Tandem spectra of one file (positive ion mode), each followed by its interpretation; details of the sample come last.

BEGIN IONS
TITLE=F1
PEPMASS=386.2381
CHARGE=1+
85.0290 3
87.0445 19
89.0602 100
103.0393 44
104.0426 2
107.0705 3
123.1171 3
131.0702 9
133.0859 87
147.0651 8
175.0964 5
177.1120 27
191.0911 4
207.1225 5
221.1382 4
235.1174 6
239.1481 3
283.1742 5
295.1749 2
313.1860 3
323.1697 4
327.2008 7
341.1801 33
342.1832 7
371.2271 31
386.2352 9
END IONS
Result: Ion C16H36NO9+, likely [M+NH4]+ of C16H32O9; structure open. RT = 2.0 min.
Ranked candidates for C16H32O9 [M+NH4]+: CCOC(=O)COCCOCCOCCOCCOCCOCCO: 14%; other: 86%

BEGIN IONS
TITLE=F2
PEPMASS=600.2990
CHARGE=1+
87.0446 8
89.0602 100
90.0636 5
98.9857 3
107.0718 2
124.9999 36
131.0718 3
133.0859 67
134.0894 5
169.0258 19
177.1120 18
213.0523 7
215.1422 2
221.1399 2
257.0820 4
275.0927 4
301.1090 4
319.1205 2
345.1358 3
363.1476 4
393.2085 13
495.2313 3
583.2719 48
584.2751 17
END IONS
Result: Main product ions: 583.2719 C22H48O15P+, 89.0602 C4H9O2+. Ion C22H51NO15P+, likely [M+NH4]+ of C22H47O15P; structure open. RT = 2.0 min.
Ranked candidates for C22H47O15P [M+NH4]+: O=P(O)(O)OCCOCCOCCOCCOCCOCCOCCOCCOCCOCCOCCO (in silico): 20%; other: 80%

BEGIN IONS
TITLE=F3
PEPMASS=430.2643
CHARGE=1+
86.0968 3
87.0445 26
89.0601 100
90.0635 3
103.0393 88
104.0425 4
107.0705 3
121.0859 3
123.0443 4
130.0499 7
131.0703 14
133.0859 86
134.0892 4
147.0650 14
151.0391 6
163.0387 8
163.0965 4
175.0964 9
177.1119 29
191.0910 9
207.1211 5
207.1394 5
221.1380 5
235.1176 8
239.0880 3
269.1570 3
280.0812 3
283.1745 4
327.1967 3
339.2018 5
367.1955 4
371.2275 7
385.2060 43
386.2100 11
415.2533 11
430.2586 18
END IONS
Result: Main product ions: 385.2060 C16H33O10+, 177.1119 C8H17O4+, 103.0393 C4H7O3+, 89.0601 C4H9O2+. Ion C18H40NO10+, likely [M+NH4]+ of C18H36O10; structure open. RT = 2.1 min.
Ranked candidates for C18H36O10 [M+NH4]+: CCOC(=O)COCCOCCOCCOCCOCCOCCOCCO: 35%; COC(=O)CCOCCOCCOCCOCCOCCOCCOCCO: 13%; other: 52%

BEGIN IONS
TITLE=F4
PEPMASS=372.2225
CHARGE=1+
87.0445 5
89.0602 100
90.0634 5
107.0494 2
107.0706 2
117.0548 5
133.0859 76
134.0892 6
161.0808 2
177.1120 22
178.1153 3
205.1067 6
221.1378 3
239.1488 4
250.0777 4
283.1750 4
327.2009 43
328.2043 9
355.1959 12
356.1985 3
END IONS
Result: Assigned ions: 355.1959 C15H31O9+, 327.2009 C14H31O8+, 177.1120 C8H17O4+, 89.0602 C4H9O2+. Ion C15H34NO9+, likely [M+NH4]+ of C15H30O9; structure open. RT = 2.3 min.
Ranked candidates for C15H30O9 [M+NH4]+: O=C(O)CCOCCOCCOCCOCCOCCOCCO: 43%; COC(=O)COCCOCCOCCOCCOCCOCCO: 9%; other: 48%

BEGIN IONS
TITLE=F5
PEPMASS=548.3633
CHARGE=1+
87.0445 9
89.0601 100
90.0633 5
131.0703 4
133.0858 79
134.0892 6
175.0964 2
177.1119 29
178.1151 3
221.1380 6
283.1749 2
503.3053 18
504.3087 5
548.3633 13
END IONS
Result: Assigned ions: 503.3053 C22H47O12+, 177.1119 C8H17O4+, 89.0601 C4H9O2+, 87.0445 C4H7O2+. Ion C24H54NO12+, likely [M+NH4]+ of C24H50O12; structure open. Likely class: Organooxygen compounds. RT = 2.4 min.
Ranked candidates for C24H50O12 [M+NH4]+: CCOCCOCCOCCOCCOCCOCCOCCOCCOCCOCCOCCO (in silico): 13%; other: 87%

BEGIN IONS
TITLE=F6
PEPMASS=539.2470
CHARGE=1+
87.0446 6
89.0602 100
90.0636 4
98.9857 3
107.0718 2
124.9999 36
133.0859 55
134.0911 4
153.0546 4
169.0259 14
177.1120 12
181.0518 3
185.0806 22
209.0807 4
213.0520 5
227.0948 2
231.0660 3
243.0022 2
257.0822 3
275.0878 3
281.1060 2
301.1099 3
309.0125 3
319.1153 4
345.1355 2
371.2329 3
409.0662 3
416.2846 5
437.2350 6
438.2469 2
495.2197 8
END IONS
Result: Ion C20H44O14P+, likely [M+H]+ of C20H43O14P; structure open. RT = 1.9 min.
Ranked candidates for C20H43O14P [M+H]+: O=P(O)(O)OCCOCCOCCOCCOCCOCCOCCOCCOCCOCCO (in silico): 9%; O=P(O)(OCCOCCOCCOCCOCCO)OCCOCCOCCOCCOCCO (in silico): 8%; other: 83%

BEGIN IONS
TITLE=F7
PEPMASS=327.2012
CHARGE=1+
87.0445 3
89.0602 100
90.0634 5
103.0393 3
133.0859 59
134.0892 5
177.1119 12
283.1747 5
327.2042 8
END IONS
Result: The ion is C14H31O8+. RT = 1.9 min

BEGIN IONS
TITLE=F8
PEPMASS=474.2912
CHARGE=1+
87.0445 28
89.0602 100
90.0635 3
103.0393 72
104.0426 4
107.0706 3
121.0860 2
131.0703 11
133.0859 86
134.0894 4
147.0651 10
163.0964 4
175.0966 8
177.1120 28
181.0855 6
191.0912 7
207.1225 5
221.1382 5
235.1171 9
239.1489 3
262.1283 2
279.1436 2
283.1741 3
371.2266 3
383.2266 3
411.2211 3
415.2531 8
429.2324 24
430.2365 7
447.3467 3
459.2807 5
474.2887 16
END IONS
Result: Main product ions: 103.0393 C4H7O3+, 89.0602 C4H9O2+. Ion C20H44NO11+, likely [M+NH4]+ of C20H40O11; structure open. RT = 2.2 min.
Ranked candidates for C20H40O11 [M+NH4]+: CCOC(=O)COCCOCCOCCOCCOCCOCCOCCOCCO (in silico): 19%; other: 81%

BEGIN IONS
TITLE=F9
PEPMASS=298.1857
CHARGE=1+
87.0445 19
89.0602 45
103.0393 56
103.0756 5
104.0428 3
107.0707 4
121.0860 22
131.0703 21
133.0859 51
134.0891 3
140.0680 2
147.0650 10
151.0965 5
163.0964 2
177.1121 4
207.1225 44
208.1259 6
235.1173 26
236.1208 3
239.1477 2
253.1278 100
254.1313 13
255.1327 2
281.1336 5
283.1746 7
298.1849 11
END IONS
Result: Ion C12H28NO7+, likely [M+NH4]+ of C12H24O7; structure open. Likely class: Carboxylic acids and derivatives. RT = 1.4 min.
Ranked candidates for C12H24O7 [M+NH4]+: CCOC(=O)COCCOCCOCCOCCO: 48%; other: 52%

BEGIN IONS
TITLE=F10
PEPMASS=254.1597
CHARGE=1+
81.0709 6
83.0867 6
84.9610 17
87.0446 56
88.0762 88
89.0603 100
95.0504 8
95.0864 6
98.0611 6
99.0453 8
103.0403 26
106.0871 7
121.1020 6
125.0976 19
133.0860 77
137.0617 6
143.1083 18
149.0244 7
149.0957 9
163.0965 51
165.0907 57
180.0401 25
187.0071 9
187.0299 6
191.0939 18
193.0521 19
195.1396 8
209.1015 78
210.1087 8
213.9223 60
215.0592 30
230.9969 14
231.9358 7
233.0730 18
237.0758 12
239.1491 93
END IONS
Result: The ion is C10H24NO6+. RT = 0.9 min

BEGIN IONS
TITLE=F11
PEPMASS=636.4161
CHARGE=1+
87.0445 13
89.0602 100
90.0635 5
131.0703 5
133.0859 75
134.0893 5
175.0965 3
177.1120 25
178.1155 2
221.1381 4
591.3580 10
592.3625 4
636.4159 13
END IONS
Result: Peaks explained: 591.3580 C26H55O14+, 221.1381 C10H21O5+, 177.1120 C8H17O4+, 131.0703 C6H11O3+, 89.0602 C4H9O2+, 87.0445 C4H7O2+. Ion C28H62NO14+, likely [M+NH4]+ of C28H58O14; structure open. Likely class: Organooxygen compounds. RT = 2.5 min.
Ranked candidates for C28H58O14 [M+NH4]+: CCOCCOCCOCCOCCOCCOCCOCCOCCOCCOCCOCCOCCOCCO: 19%; OCCOCCOCCOCCOCCOCCOCCCCOCCOCCOCCOCCOCCOCCO (in silico): 13%; other: 68%

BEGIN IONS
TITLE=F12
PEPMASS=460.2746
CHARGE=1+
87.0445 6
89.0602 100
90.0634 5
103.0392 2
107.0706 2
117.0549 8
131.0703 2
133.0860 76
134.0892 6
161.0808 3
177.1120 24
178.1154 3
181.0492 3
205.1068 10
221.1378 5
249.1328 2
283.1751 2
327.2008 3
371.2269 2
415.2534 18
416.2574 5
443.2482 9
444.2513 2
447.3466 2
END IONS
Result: Assigned ions: 177.1120 C8H17O4+, 89.0602 C4H9O2+. Ion C19H42NO11+, likely [M+NH4]+ of C19H38O11; structure open. Likely class: Carboxylic acids and derivatives. RT = 2.5 min.
Ranked candidates for C19H38O11 [M+NH4]+: O=COCCOCCOCCOCCOCCOCCOCCOCCOCCO (in silico): 18%; O=C(O)CCOCCOCCOCCOCCOCCOCCOCCOCCO: 12%; other: 70%

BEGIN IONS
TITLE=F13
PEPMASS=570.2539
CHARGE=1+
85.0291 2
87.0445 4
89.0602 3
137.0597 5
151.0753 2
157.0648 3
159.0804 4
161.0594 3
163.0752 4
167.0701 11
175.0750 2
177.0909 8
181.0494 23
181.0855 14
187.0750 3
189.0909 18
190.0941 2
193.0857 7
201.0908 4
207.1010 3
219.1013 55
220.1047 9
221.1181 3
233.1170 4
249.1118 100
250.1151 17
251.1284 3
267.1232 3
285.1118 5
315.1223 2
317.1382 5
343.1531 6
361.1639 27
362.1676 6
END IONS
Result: Ion C27H40NO12+, likely [M+NH4]+ of C27H36O12; structure open. RT = 2.6 min

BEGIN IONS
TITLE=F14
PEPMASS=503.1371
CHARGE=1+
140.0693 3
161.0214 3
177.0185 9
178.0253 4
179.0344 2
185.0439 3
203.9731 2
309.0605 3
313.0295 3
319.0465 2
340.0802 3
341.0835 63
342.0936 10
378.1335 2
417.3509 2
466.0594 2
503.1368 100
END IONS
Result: Ion C19H28NaO14+, likely [M+Na]+ of C19H28O14; structure open. RT = 0.6 min.
Ranked candidates for C19H28O14 [M+Na]+: COc1cc(O)cc(OC2OC(CO)C(O)C(O)C2O)c1OC1OC(CO)C(O)C(O)C1O (in silico): 11%; COc1c(OC2OC(CO)C(O)C(O)C2O)ccc(OC2OC(CO)C(O)C(O)C2O)c1O (in silico): 4%; COc1cc(OC2OC(CO)C(O)C(O)C2O)cc(O)c1OC1OC(CO)C(O)C(O)C1O (in silico): 4%; other: 81%

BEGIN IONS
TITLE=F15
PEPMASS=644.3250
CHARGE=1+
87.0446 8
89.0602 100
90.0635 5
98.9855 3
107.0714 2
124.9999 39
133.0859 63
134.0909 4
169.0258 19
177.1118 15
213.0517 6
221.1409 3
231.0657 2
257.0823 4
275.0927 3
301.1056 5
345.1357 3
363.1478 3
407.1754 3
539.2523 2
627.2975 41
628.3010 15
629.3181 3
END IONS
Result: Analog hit: dodecaethylene glycol | OCCOCCOCCOCCOCCOCCOCCOCCOCCOCCOCCOCCO | [M+NH4]+ | delta +79.9663 | +HO3P. So [M+NH4]+ of C24H51O16P. The scaffold is a hypothesis. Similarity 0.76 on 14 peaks. RT = 2.1 min

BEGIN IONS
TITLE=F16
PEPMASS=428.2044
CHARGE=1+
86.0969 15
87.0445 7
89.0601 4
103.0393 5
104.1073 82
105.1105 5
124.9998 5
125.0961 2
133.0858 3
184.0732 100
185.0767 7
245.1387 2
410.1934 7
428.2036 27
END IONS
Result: Fragments: 184.0732 C5H15NO4P+, 104.1073 C5H14NO+. [M+H]+ of LPC 9:1;O2, C17H34NO9P. RT = 2.3 min

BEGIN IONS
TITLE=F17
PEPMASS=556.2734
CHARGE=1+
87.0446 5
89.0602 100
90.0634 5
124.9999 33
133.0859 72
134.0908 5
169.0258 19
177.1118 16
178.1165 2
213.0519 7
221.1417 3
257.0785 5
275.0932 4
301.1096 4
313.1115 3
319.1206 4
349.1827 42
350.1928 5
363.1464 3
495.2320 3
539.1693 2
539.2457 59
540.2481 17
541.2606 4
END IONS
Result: Ion C20H47NO14P+, likely [M+NH4]+ of C20H43O14P; structure open. RT = 2.0 min.
Ranked candidates for C20H43O14P [M+NH4]+: O=P(O)(O)OCCOCCOCCOCCOCCOCCOCCOCCOCCOCCO (in silico): 14%; O=P(O)(OCCOCCOCCOCCOCCO)OCCOCCOCCOCCOCCO (in silico): 5%; other: 81%

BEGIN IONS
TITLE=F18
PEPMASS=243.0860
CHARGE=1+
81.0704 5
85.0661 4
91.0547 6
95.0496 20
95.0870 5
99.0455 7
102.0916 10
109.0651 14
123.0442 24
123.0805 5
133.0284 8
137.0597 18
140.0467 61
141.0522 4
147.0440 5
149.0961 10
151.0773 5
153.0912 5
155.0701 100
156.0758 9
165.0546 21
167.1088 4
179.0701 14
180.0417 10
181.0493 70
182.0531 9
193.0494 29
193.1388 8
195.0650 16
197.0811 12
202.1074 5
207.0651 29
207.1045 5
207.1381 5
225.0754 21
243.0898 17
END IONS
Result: Ion C11H15O6+, likely [M+H]+ of C11H14O6; structure open. RT = 1.5 min.
Ranked candidates for C11H14O6 [M+H]+: 2,3-dihydroxy-1-(4-hydroxy-3,5-dimethoxyphenyl)propan-1-one, COc1cc(C(=O)C(O)CO)cc(OC)c1O: 48%; methyl 2-hydroxy-2-(4-hydroxy-3,5-dimethoxyphenyl)acetate, COC(=O)C(O)c1cc(OC)c(O)c(OC)c1: 4%; other: 48%

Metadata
Source given for the study: drinking fountain
Acquired on: Q Exactive
Preparation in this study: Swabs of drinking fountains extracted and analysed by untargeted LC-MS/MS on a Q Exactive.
Material: drinking fountain swab
Setting: public drinking fountain
Data set: Wide MS Course Human Habitat Group 5
